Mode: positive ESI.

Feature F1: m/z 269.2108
57.0704 54 C4H9+
67.0547 26 C5H7+
69.0703 21 C5H9+
71.0859 41 C5H11+
79.0544 12 C6H7+
81.0701 42 C6H9+
83.0857 21 C6H11+
85.1014 41 C6H13+
93.0700 20 C7H9+
95.0856 88 C7H11+
97.1013 11 C7H13+
107.0856 17 C8H11+
109.1013 36 C8H13+
121.1012 32
133.1013 12 C10H13+
135.1169 23 C10H15+
149.1327 12 C11H17+
169.1588 39
209.1902 59
215.1797 12 C16H23+
251.2007 40 C16H27O2+
269.2121 100 C16H29O3+ (precursor)
Assignment: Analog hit: 8-hydroxy-8-(3-octyloxiran-2-yl)octanoic acid | CCCCCCCCC1OC1C(O)CCCCCCC(=O)O | [M+H-H2O]+ | delta -28.0313 | -C2H4. (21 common, 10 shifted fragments) That gives C16H29O3+. The formula is firmer than the structure. Observed at 5.1 min.

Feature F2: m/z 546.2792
60.0813 2
67.0546 2
69.0703 3
81.0701 4
83.0858 4
86.0966 10 C5H12N+
93.0699 2
95.0856 4
97.1013 3
104.1071 2
107.0857 2
109.1013 2
110.0214 5 C3H5NNaO2+
120.9662 16
121.1013 2
124.9999 4
125.0962 2
135.1169 2
184.0735 100
207.9984 49 C3H8NNaO6P+
227.1279 2
339.2900 12 C21H39O3+
Assignment: Ion formula C24H46NNaO9P+; adduct and structure open. Class: Glycerophospholipids. This ion alone may not settle the call. Estimated probability 0.92. Observed at 5.1 min.

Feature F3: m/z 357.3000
57.0704 41 C4H9+
67.0546 54 C5H7+
69.0703 67 C5H9+
71.0859 38 C5H11+
81.0701 90 C6H9+
83.0857 62 C6H11+
93.0700 42 C7H9+
95.0856 100 C7H11+
97.1013 53 C7H13+
107.0857 38 C8H11+
109.1013 68 C8H13+
121.1013 84
123.1169 39 C9H15+
135.1169 72 C10H15+
149.1326 35 C11H17+
187.1119 61
237.2218 30 C16H29O+
247.2421 51 C18H31+
265.2523 58 C18H33O+
315.1953 61
316.1985 31
339.2903 43 C21H39O3+
Assignment: Ion formula C21H41O4+; adduct and structure open. Class: Glycerolipids. Estimated probability 1.00. Observed at 5.1 min.

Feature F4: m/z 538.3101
55.0548 7 C4H7+
57.0340 6 C3H5O+
57.0704 8 C4H9+
67.0547 8 C5H7+
69.0703 13 C5H9+
71.0859 5 C5H11+
81.0701 13 C6H9+
83.0858 15 C6H11+
88.0395 5 C3H6NO2+
93.0700 6 C7H9+
95.0856 13 C7H11+
97.1013 13 C7H13+
107.0856 7 C8H11+
109.1013 9 C8H13+
111.1169 3
121.1014 8
125.0963 6 C8H13O+
135.1168 7 C10H15+
149.1326 4
193.1224 4
353.3055 100 C22H41O3+
354.3089 8
Assignment: Ion formula C25H49NO9P+; adduct and structure open. Class: Glycerophospholipids. Estimated probability 0.97. Observed at 5.2 min.

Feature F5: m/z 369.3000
57.0704 23 C4H9+
67.0546 19 C5H7+
69.0703 22 C5H9+
71.0859 17 C5H11+
81.0701 40 C6H9+
83.0858 21 C6H11+
93.0700 17 C7H9+
95.0856 46 C7H11+
97.1013 19 C7H13+
107.0856 15 C8H11+
109.1013 31 C8H13+
119.0856 10 C9H11+
121.1013 21
123.1168 14 C9H15+
133.1012 13 C10H13+
135.1168 18 C10H15+
147.1167 12 C11H15+
149.1328 10 C11H17+
231.1019 13
333.2786 52 C22H37O2+
350.3136 10
351.2897 100 C22H39O3+
Assignment: Ion formula C22H41O4+; adduct and structure open. Estimated probability 0.99. Observed at 5.5 min.

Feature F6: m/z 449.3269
57.0704 58 C4H9+
69.0703 62 C5H9+
71.0859 76 C5H11+
81.0701 90 C6H9+
83.0857 55 C6H11+
85.1013 50 C6H13+
89.0599 74
93.0700 45 C7H9+
95.0856 100 C7H11+
97.1015 52 C7H13+
107.0856 60 C8H11+
109.1013 85 C8H13+
119.0856 42 C9H11+
121.1012 58
123.1170 47 C9H15+
133.1013 47 C10H13+
135.0806 41 C9H11O+
135.1170 41 C10H15+
369.2990 62 C22H41O4+
385.3090 48 C26H41O2+
403.3219 57 C26H43O3+
413.2957 39
Assignment: Ion formula C27H45O5+; adduct and structure open. Estimated probability 0.98. Observed at 5.5 min.

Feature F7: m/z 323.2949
57.0704 86 C4H9+
67.0547 39 C5H7+
69.0703 76 C5H9+
71.0859 82 C5H11+
81.0701 84 C6H9+
83.0857 77 C6H11+
85.1014 48 C6H13+
87.0443 26 C4H7O2+
93.0700 31 C7H9+
95.0856 100 C7H11+
97.1013 63 C7H13+
107.0856 31 C8H11+
109.1013 62 C8H13+
111.1170 33 C8H15+
119.0855 30 C9H11+
121.1014 41
123.1169 38 C9H15+
133.1013 45 C10H13+
135.1171 36 C10H15+
147.1168 27 C11H15+
305.2471 40
323.2950 40 C21H39O2+ (precursor)
Assignment: Ion formula C21H39O2+; adduct and structure open. Estimated probability 1.00. Observed at 5.5 min.

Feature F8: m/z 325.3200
57.0704 74 C4H9+
67.0547 32 C5H7+
69.0703 55 C5H9+
71.0859 67 C5H11+
81.0701 100 C6H9+
83.0857 62 C6H11+
85.1013 35 C6H13+
87.0442 30
93.0699 22 C7H9+
95.0856 90 C7H11+
97.0648 25 C6H9O+
97.1013 54 C7H13+
107.0857 33 C8H11+
109.1013 57 C8H13+
111.1168 21 C8H15+
121.1014 44
123.1170 34 C9H15+
135.1169 41 C10H15+
149.1327 26 C11H17+
245.2267 31
284.2949 22 C18H38NO+
307.2626 22
Assignment: Level 4: C20H37NO | [M+NH4]+. Observed at 5.7 min.

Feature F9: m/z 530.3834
81.0702 20 C6H9+
83.0858 20 C6H11+
95.0856 33 C7H11+
97.1013 21 C7H13+
107.0857 21 C8H11+
109.1013 27 C8H13+
121.1013 23
125.0962 29 C8H13O+
135.1169 27 C10H15+
185.1327 42 C14H17+
187.1483 20 C14H19+
189.1121 26 C9H17O4+
189.1639 27 C14H21+
191.1796 100 C14H23+
203.1434 41 C14H19O+
203.1795 24 C15H23+
227.1279 21 C12H19O4+
263.1640 24 C16H23O3+
369.2275 19
435.3264 24 C30H43O2+
453.3371 45 C30H45O3+
495.3662 20
Assignment: Ion C32H52NO5+, likely [M+NH4]+ of C32H48O5; structure open. Estimated probability 0.95. Observed at 5.7 min.

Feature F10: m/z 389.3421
69.0703 55 C5H9+
71.0859 33 C5H11+
81.0701 92 C6H9+
83.0857 36 C6H11+
93.0701 35 C7H9+
95.0857 69 C7H11+
97.0649 31 C6H9O+
97.1014 30 C7H13+
105.0700 29 C8H9+
107.0856 83 C8H11+
109.1013 50 C8H13+
121.1014 73
123.1169 36 C9H15+
133.1013 41 C10H13+
135.1168 64 C10H15+
137.0964 40 C9H13O+
149.1329 30 C11H17+
163.1482 42 C12H19+
237.2214 56 C16H29O+
261.2574 33 C19H33+
353.3212 60 C26H41+
371.3312 100 C26H43O+
Assignment: Ion formula C26H45O2+; adduct and structure open. Estimated probability 0.99. Observed at 5.9 min.

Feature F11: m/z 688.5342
55.0548 34 C4H7+
57.0704 33 C4H9+
67.0546 26 C5H7+
71.0860 37 C5H11+
81.0702 46 C6H9+
83.0858 42 C6H11+
85.1014 24 C6H13+
95.0856 55 C7H11+
97.1012 76 C7H13+
107.0856 27 C8H11+
109.1015 24 C8H13+
125.0962 97 C8H13O+
171.1017 24 C9H15O3+
189.1127 100 C9H17O4+
227.1284 69 C12H19O4+
292.2994 30 C20H38N+
341.3064 33 C21H41O3+
369.2288 64 C20H33O6+
387.2362 60 C20H35O7+
483.4033 30 C29H55O5+
511.4000 32 C30H55O6+
653.4956 28 C38H69O8+
Assignment: Ion formula C38H74NO9+; adduct and structure open. Estimated probability 0.94. Observed at 6.2 min.

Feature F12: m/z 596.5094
57.0704 27 C4H9+
69.0703 6 C5H9+
71.0859 28 C5H11+
73.0651 8 C4H9O+
81.0701 6 C6H9+
83.0858 6 C6H11+
85.1014 20 C6H13+
87.0442 13 C4H7O2+
89.0599 100
93.0699 5 C7H9+
95.0857 8 C7H11+
97.1013 8 C7H13+
109.1015 4 C8H13+
117.0910 5 C6H13O2+
119.0856 4 C9H11+
131.0704 6 C6H11O3+
133.0860 47
137.0962 11 C9H13O+
155.1067 6 C9H15O2+
177.1122 16
447.3476 5
579.4888 5
Assignment: Ion C32H70NO8+, likely [M+NH4]+ of C32H66O8; structure open. Class: Organooxygen compounds. Estimated probability 0.96. Observed at 6.2 min.
Possible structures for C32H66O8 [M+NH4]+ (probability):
CCCCCCCCCCCCCCCCCCOCCOCCOCCOCCOCCOCCOCCO, p=51%
something else, p=49%

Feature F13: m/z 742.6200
55.0548 12 C4H7+
57.0341 15 C3H5O+
57.0704 49 C4H9+
59.0497 100 C3H7O+
71.0859 53 C5H11+
81.0702 27 C6H9+
83.0857 40 C6H11+
85.1013 46 C6H13+
87.0442 82 C4H7O2+
89.0598 46
95.0857 29 C7H11+
97.1013 15 C7H13+
103.0755 95 C5H11O2+
109.1012 17 C8H13+
111.0804 17 C7H11O+
117.0912 15 C6H13O2+
133.0862 13
147.1016 25 C7H15O3+
175.0964 19 C8H15O4+
213.1124 50 C11H17O4+
469.3523 33 C27H49O6+
551.5051 14 C35H67O4+
Assignment: Ion formula probably C43H84NO8+. Observed at 6.3 min.

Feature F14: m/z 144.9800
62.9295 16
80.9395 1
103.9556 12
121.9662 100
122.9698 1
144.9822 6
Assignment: Unknown. Observed at 6.8 min.

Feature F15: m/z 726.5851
57.0704 4
67.0546 4
71.0859 3
81.0700 9 C6H9+
83.0857 3
87.0442 3
93.0701 3
94.0652 3
95.0857 12 C7H11+
97.1010 3
105.0704 3
109.1015 4
111.0806 4
119.0858 3
121.1012 3
135.1169 3
250.2522 7 C17H32N+
262.2527 100 C18H32N+
263.2561 4
280.2637 8 C18H34NO+
528.5138 4
546.5251 12 C36H68NO2+
Assignment: [M+H]+ of HexCer 36:2;O2, C42H79NO8. Estimated probability 0.90. Observed at 6.9 min.

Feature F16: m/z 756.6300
55.0549 12 C4H7+
57.0705 32 C4H9+
67.0547 17 C5H7+
69.0704 11 C5H9+
71.0860 26 C5H11+
81.0701 23 C6H9+
83.0858 22 C6H11+
85.1014 19 C6H13+
95.0857 35 C7H11+
97.1013 46 C7H13+
107.0858 12 C8H11+
109.1013 16 C8H13+
125.0963 49 C8H13O+
171.1021 7 C9H15O3+
189.1124 33 C9H17O4+
227.1282 100 C12H19O4+
239.2373 10 C16H31O+
313.2743 7 C19H37O3+
483.3687 85 C28H51O6+
484.3737 6
551.5021 35 C35H67O4+
721.5942 7
Assignment: Ion C44H86NO8+, likely [M+NH4]+ of C44H82O8; structure open. Class: Glycerolipids. Estimated probability 0.99. Observed at 7.2 min.
Possible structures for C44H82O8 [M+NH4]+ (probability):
CCCCCCCCCCCCCCCC(=O)OCC(COC(=O)CCCCCCCCCCCCCCC)OC(=O)CC(C)CCC(C)C(=O)O, p=5%
something else, p=95%

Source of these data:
Source: Homo sapiens
MS platform: Q Exactive
Study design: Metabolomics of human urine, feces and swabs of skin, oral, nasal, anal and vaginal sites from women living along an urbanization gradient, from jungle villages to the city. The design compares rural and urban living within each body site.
Sample metadata: material: vagina; method: C18 positive ESI, Q Exactive; extract: ethanol-water (9:1); clinical group: healthy
Title: Amerindians UrbanizationGradient
